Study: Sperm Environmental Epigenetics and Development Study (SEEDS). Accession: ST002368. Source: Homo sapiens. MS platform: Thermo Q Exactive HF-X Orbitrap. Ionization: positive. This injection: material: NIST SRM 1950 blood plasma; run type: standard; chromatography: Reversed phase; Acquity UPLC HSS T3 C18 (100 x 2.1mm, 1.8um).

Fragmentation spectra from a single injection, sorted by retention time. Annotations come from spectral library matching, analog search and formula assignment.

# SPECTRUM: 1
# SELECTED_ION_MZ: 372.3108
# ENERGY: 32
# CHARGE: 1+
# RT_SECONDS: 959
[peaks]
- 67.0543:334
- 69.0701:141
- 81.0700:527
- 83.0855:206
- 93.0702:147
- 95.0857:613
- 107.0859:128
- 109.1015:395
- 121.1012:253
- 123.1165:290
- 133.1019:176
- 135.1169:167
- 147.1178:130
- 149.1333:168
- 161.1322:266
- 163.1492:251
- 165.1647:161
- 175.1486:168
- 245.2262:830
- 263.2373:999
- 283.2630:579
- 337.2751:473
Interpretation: C21H38O4, [M+NH4]+: MG 18:2 or an isomer (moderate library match). The chain is known only by its carbons and double bonds.
Assigned peaks: 81.0700 C6H9+ | 83.0855 C6H11+ | 93.0702 C7H9+ | 95.0857 C7H11+ | 107.0859 C8H11+ | 109.1015 C8H13+ | 121.1012 C9H13+ | 123.1165 C9H15+ | 133.1019 C10H13+ | 135.1169 C10H15+ | 147.1178 C11H15+ | 149.1333 C11H17+ | 161.1322 C12H17+ | 163.1492 C12H19+ | 165.1647 C12H21+ | 175.1486 C13H19+ | 245.2262 C18H29+ | 263.2373 C18H31O+ | 337.2751 C21H37O3+ (H2O + NH3 lost)

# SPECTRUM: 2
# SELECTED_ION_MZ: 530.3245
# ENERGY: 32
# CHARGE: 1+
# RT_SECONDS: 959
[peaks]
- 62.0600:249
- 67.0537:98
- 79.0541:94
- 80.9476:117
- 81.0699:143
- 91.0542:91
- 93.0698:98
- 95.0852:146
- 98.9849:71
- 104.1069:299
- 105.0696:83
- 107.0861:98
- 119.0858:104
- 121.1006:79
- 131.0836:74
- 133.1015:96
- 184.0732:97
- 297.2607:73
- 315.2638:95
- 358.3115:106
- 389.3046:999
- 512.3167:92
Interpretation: Composition C27H49NO7P+; not identified further. Class: Glycerophospholipids. Confidence 0.97.
Assigned peaks: 62.0600 C2H8NO+ | 67.0537 C5H7+ | 79.0541 C6H7+ | 81.0699 C6H9+ | 91.0542 C7H7+ | 93.0698 C7H9+ | 95.0852 C7H11+ | 98.9849 H4O4P+ | 104.1069 C5H14NO+ | 105.0696 C8H9+ | 107.0861 C8H11+ | 119.0858 C9H11+ | 121.1006 C9H13+ | 133.1015 C10H13+ | 184.0732 C5H15NO4P+ | 358.3115 C24H40NO+ | 389.3046 C25H41O3+

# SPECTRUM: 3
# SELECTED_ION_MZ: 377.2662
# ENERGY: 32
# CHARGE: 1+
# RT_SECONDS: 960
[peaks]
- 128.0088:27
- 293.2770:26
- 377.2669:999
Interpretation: Composition C21H38NaO4+; not identified further. This ion alone may not settle the call. Confidence 0.97.

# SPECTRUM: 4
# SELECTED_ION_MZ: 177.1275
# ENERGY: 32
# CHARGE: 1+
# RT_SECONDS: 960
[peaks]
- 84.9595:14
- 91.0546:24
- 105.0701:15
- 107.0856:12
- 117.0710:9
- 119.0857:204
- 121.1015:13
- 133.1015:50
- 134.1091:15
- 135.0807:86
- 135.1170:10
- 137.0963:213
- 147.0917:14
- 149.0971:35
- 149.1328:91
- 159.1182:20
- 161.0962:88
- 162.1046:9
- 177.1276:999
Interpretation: Composition C12H17O+; not identified further. Confidence 0.98.
Assigned peaks: 91.0546 C7H7+ (C5H10O lost) | 105.0701 C8H9+ (C4H8O lost) | 107.0856 C8H11+ (C4H6O lost) | 119.0857 C9H11+ (C3H6O lost) | 121.1015 C9H13+ (C3H4O lost) | 133.1015 C10H13+ (C2H4O lost) | 135.0807 C9H11O+ (C3H6 lost) | 135.1170 C10H15+ (C2H2O lost) | 137.0963 C9H13O+ (C3H4 lost) | 149.0971 C10H13O+ (C2H4 lost) | 149.1328 C11H17+ (CO lost) | 161.0962 C11H13O+ (CH4 lost) | 177.1276 C12H17O+ (precursor)

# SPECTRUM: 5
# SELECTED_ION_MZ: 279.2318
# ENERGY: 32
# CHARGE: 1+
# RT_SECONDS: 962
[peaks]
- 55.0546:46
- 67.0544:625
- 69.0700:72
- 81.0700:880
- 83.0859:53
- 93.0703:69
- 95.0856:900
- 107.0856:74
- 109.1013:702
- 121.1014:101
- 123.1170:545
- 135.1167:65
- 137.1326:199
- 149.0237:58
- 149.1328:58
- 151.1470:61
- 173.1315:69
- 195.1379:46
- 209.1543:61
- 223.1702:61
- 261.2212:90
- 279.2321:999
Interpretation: Composition C18H31O2+; not identified further. Possibly formed in the source. Confidence 1.00.
Assigned peaks: 55.0546 C4H7+ | 67.0544 C5H7+ | 69.0700 C5H9+ | 81.0700 C6H9+ | 83.0859 C6H11+ | 93.0703 C7H9+ | 95.0856 C7H11+ | 107.0856 C8H11+ | 109.1013 C8H13+ | 121.1014 C9H13+ | 123.1170 C9H15+ | 135.1167 C10H15+ | 137.1326 C10H17+ | 149.1328 C11H17+ | 195.1379 C12H19O2+ (C6H12 lost) | 209.1543 C13H21O2+ (C5H10 lost) | 223.1702 C14H23O2+ (C4H8 lost) | 261.2212 C18H29O+ (H2O lost) | 279.2321 C18H31O2+ (precursor)

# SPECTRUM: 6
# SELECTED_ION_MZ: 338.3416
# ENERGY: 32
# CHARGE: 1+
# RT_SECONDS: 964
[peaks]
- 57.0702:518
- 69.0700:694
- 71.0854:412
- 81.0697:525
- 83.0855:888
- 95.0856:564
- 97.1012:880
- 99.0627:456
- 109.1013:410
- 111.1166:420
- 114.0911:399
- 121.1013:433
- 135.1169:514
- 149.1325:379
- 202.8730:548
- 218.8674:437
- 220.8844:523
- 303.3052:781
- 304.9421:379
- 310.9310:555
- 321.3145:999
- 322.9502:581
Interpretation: Lipid FA 22:1 amide (C22H43NO, [M+H]+); chains and positions are not fixed. Confidence 0.92.
Assigned peaks: 57.0702 C4H9+ | 69.0700 C5H9+ | 71.0854 C5H11+ | 81.0697 C6H9+ | 83.0855 C6H11+ | 95.0856 C7H11+ | 97.1012 C7H13+ | 109.1013 C8H13+ | 111.1166 C8H15+ | 114.0911 C6H12NO+ | 121.1013 C9H13+ | 135.1169 C10H15+ | 149.1325 C11H17+ | 303.3052 C22H39+ (H2O + NH3 lost) | 321.3145 C22H41O+ (NH3 lost)

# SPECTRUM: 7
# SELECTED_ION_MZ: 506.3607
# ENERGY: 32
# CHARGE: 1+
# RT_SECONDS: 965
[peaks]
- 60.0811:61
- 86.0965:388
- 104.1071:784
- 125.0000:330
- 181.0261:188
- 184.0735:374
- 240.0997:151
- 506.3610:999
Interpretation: LPC O-18:2, C26H52NO6P, [M+H]+ (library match).
Assigned peaks: 86.0965 C5H12N+ | 104.1071 C5H14NO+ | 125.0000 C2H6O4P+ | 181.0261 C5H10O5P+ | 184.0735 C5H15NO4P+ | 240.0997 C8H19NO5P+ | 506.3610 C26H53NO6P+ (precursor)

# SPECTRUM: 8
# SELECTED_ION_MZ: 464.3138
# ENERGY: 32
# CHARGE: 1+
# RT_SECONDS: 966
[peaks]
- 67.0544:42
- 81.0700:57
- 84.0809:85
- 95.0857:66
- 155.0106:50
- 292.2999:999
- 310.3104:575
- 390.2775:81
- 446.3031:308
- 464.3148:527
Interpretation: C23H47NO6P+; most likely C23H46NO6P as [M+H]+. No structure assigned. Confidence 0.97.
Chance of each structure for C23H46NO6P [M+H]+: 13% CCCCCC=CCC=CCCCCCCCCNCCOP(=O)(O)OCC(O)CO (in silico) | 87% something else
Assigned peaks: 67.0544 C5H7+ | 81.0700 C6H9+ | 84.0809 C5H10N+ | 95.0857 C7H11+ | 155.0106 C3H8O5P+ | 292.2999 C20H38N+ | 310.3104 C20H40NO+ | 390.2775 C20H41NO4P+ (C3H6O2 lost) | 446.3031 C23H45NO5P+ (H2O lost) | 464.3148 C23H47NO6P+ (precursor)

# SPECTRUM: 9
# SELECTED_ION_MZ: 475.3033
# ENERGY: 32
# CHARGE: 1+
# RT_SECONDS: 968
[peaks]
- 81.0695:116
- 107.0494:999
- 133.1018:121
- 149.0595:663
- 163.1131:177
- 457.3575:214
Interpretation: Composition C26H44NaO6+; not identified further. This ion alone may not settle the call. Confidence 0.96.
Assigned peaks: 81.0695 C6H9+ | 107.0494 C7H7O+ | 133.1018 C10H13+ | 149.0595 C9H9O2+

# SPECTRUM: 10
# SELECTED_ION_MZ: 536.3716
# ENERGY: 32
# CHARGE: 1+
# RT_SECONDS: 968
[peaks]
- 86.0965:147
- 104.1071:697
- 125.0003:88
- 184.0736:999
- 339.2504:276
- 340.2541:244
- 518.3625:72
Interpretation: Level 3: LPC 19:1 | C27H54NO7P | [M+H]+.
Assigned peaks: 86.0965 C5H12N+ | 104.1071 C5H14NO+ | 125.0003 C2H6O4P+ | 184.0736 C5H15NO4P+ | 518.3625 C27H53NO6P+ (H2O lost)

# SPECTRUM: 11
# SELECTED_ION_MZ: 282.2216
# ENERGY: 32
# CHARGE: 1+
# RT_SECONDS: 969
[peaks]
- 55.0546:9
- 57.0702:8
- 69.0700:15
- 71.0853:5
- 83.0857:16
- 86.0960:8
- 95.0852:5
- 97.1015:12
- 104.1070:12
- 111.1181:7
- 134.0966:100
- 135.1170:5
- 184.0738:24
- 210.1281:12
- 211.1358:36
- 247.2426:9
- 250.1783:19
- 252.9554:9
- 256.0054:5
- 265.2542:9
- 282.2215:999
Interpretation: Composition C20H28N+; not identified further. Confidence 0.96.
Chance of each structure for C20H27N [M+H]+: 21% DBDPA, CC(C)(C)c1ccc(Nc2ccc(C(C)(C)C)cc2)cc1 | 3% N-phenyl-4-(2,4,4-trimethylpentan-2-yl)aniline, CC(C)(C)CC(C)(C)c1ccc(Nc2ccccc2)cc1 | 76% something else
Assigned peaks: 55.0546 C4H7+ | 57.0702 C4H9+ | 69.0700 C5H9+ | 71.0853 C5H11+ | 83.0857 C6H11+ | 86.0960 C5H12N+ | 95.0852 C7H11+ | 97.1015 C7H13+ | 134.0966 C9H12N+ | 135.1170 C10H15+ | 210.1281 C15H16N+ (C5H12 lost) | 211.1358 C15H17N+• | 282.2215 C20H28N+ (precursor)

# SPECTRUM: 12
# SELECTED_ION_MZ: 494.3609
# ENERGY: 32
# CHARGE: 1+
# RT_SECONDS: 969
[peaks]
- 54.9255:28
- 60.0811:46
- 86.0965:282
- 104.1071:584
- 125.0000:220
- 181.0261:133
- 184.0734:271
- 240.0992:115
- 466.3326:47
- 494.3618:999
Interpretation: Lipid LPC O-17:1 (C25H52NO6P, [M+H]+); chains and positions are not fixed. Confidence 0.97.
Assigned peaks: 60.0811 C3H10N+ | 86.0965 C5H12N+ | 104.1071 C5H14NO+ | 125.0000 C2H6O4P+ | 181.0261 C5H10O5P+ | 184.0734 C5H15NO4P+ | 240.0992 C8H19NO5P+ | 494.3618 C25H53NO6P+ (precursor)

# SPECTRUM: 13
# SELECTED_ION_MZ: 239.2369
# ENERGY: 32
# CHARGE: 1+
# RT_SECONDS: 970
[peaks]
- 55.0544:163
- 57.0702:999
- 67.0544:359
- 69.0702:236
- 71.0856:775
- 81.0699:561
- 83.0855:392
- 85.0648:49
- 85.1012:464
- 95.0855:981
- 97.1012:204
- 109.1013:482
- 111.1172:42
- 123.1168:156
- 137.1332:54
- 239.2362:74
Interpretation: Composition C16H31O+; not identified further. Confidence 1.00.
Assigned peaks: 55.0544 C4H7+ | 57.0702 C4H9+ | 67.0544 C5H7+ | 69.0702 C5H9+ | 71.0856 C5H11+ | 81.0699 C6H9+ | 83.0855 C6H11+ | 85.0648 C5H9O+ | 85.1012 C6H13+ | 95.0855 C7H11+ | 97.1012 C7H13+ | 109.1013 C8H13+ | 111.1172 C8H15+ | 123.1168 C9H15+ | 137.1332 C10H17+ | 239.2362 C16H31O+ (precursor)

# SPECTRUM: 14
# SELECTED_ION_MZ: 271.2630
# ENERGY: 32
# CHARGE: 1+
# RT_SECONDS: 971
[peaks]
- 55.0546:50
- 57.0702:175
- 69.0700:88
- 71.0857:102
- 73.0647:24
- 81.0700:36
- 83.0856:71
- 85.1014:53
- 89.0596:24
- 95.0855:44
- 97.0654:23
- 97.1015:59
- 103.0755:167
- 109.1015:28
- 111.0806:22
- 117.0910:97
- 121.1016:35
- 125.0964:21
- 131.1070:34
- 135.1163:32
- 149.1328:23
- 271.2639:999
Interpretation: C17H35O2+; most likely C17H34O2 as [M+H]+. No structure assigned. Confidence 0.99.
Chance of each structure for C17H34O2 [M+H]+: 38% Methyl hexadecanoate, CCCCCCCCCCCCCCCC(=O)OC | 62% something else
Assigned peaks: 55.0546 C4H7+ | 57.0702 C4H9+ | 69.0700 C5H9+ | 71.0857 C5H11+ | 73.0647 C4H9O+ | 81.0700 C6H9+ | 83.0856 C6H11+ | 85.1014 C6H13+ | 95.0855 C7H11+ | 97.0654 C6H9O+ | 97.1015 C7H13+ | 103.0755 C5H11O2+ | 109.1015 C8H13+ | 111.0806 C7H11O+ | 117.0910 C6H13O2+ | 121.1016 C9H13+ | 125.0964 C8H13O+ | 131.1070 C7H15O2+ | 135.1163 C10H15+ | 149.1328 C11H17+ | 271.2639 C17H35O2+ (precursor)

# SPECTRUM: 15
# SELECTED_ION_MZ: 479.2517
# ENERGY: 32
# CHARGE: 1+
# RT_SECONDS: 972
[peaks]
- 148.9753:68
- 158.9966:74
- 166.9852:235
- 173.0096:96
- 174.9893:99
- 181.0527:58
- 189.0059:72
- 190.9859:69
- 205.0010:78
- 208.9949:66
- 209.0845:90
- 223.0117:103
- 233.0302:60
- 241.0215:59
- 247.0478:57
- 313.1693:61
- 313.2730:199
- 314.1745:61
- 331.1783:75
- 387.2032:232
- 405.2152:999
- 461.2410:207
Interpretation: No confident match or formula.

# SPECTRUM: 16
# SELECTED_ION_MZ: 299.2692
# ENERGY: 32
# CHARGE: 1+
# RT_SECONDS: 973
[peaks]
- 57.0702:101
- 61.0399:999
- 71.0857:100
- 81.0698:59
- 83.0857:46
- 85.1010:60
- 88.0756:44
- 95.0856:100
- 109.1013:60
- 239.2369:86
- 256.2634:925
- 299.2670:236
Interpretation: C17H35N2O2+; most likely C17H34N2O2 as [M+H]+. No structure assigned. Confidence 0.91.
Chance of each structure for C17H34N2O2 [M+H]+: 27% N-carbamoylhexadecanamide, CCCCCCCCCCCCCCCC(=O)NC(N)=O | 73% something else
Assigned peaks: 57.0702 C4H9+ | 71.0857 C5H11+ | 81.0698 C6H9+ | 83.0857 C6H11+ | 85.1010 C6H13+ | 88.0756 C4H10NO+ | 95.0856 C7H11+ | 109.1013 C8H13+ | 239.2369 C16H31O+ (CH4N2O lost) | 256.2634 C16H34NO+ (HNCO lost) | 299.2670 C17H35N2O2+ (precursor)

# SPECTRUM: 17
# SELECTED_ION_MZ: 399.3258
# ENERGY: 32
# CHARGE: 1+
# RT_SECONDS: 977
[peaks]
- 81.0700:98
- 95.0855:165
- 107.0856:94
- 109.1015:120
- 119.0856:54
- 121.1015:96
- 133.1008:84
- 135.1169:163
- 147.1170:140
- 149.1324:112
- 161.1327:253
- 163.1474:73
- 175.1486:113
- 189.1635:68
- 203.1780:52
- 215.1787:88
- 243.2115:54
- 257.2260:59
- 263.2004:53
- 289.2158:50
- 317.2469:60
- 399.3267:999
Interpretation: C27H43O2+; most likely C27H46O4 as [M+H-2H2O]+. No structure assigned. Class: Steroids and steroid derivatives. Confidence 0.75.
Chance of each structure: 21% 3beta,7beta-Dihydroxy-5beta-cholestan-26-oic acid, CC(CCCC(C)C1CCC2C3C(O)CC4CC(O)CCC4(C)C3CCC12C)C(=O)O as [M+H-2H2O]+ | 20% 3-hydroxy-5-cholestenoic acid, CC(CCCC(C)C1CCC2C3CC=C4CC(O)CCC4(C)C3CCC12C)C(=O)O as [M+H-H2O]+ | 59% something else
Assigned peaks: 81.0700 C6H9+ | 95.0855 C7H11+ | 107.0856 C8H11+ | 109.1015 C8H13+ | 119.0856 C9H11+ | 121.1015 C9H13+ | 133.1008 C10H13+ | 135.1169 C10H15+ | 147.1170 C11H15+ | 149.1324 C11H17+ | 161.1327 C12H17+ | 163.1474 C12H19+ | 175.1486 C13H19+ | 189.1635 C14H21+ | 215.1787 C16H23+ | 243.2115 C18H27+ | 257.2260 C19H29+ | 263.2004 C17H27O2+ | 289.2158 C19H29O2+ | 317.2469 C21H33O2+ (C6H10 lost) | 399.3267 C27H43O2+ (precursor)

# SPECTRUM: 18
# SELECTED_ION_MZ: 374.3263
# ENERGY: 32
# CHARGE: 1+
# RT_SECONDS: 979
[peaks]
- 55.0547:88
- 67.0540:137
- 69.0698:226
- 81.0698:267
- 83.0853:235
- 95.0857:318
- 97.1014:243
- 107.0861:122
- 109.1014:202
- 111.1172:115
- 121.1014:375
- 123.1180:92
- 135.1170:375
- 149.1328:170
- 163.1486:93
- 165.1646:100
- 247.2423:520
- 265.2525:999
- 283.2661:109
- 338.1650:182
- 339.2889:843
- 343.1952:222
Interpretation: C21H40O4, [M+NH4]+: MG 18:1 or an isomer (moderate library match).
Assigned peaks: 81.0698 C6H9+ | 83.0853 C6H11+ | 95.0857 C7H11+ | 97.1014 C7H13+ | 107.0861 C8H11+ | 109.1014 C8H13+ | 111.1172 C8H15+ | 121.1014 C9H13+ | 135.1170 C10H15+ | 149.1328 C11H17+ | 163.1486 C12H19+ | 165.1646 C12H21+ | 247.2423 C18H31+ | 265.2525 C18H33O+ | 339.2889 C21H39O3+ (H2O + NH3 lost)

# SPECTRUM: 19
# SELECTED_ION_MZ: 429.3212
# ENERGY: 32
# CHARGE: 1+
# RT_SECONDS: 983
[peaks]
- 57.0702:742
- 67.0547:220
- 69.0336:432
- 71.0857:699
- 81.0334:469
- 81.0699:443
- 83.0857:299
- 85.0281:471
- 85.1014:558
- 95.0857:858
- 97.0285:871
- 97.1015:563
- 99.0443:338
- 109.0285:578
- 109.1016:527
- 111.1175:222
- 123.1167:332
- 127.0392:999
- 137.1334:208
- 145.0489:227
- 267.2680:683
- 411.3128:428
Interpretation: Composition C24H45O6+; not identified further. Confidence 0.99.
Assigned peaks: 57.0702 C4H9+ | 67.0547 C5H7+ | 69.0336 C4H5O+ | 71.0857 C5H11+ | 81.0334 C5H5O+ | 81.0699 C6H9+ | 83.0857 C6H11+ | 85.0281 C4H5O2+ | 85.1014 C6H13+ | 95.0857 C7H11+ | 97.0285 C5H5O2+ | 97.1015 C7H13+ | 99.0443 C5H7O2+ | 109.0285 C6H5O2+ | 109.1016 C8H13+ | 111.1175 C8H15+ | 123.1167 C9H15+ | 127.0392 C6H7O3+ | 137.1334 C10H17+ | 145.0489 C6H9O4+ | 267.2680 C18H35O+

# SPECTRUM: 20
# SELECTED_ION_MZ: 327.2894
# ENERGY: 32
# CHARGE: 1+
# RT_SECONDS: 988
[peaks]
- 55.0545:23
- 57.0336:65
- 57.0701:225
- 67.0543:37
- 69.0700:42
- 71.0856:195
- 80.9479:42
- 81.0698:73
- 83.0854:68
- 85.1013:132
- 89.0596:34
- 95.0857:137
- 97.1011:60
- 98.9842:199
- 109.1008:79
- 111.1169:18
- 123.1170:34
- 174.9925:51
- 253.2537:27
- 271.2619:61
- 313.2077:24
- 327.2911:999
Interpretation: Composition C20H39O3+; not identified further. Confidence 1.00.
Assigned peaks: 55.0545 C4H7+ | 57.0336 C3H5O+ | 57.0701 C4H9+ | 67.0543 C5H7+ | 69.0700 C5H9+ | 71.0856 C5H11+ | 81.0698 C6H9+ | 83.0854 C6H11+ | 85.1013 C6H13+ | 95.0857 C7H11+ | 97.1011 C7H13+ | 109.1008 C8H13+ | 111.1169 C8H15+ | 123.1170 C9H15+ | 253.2537 C17H33O+ (C3H6O2 lost) | 327.2911 C20H39O3+ (precursor)
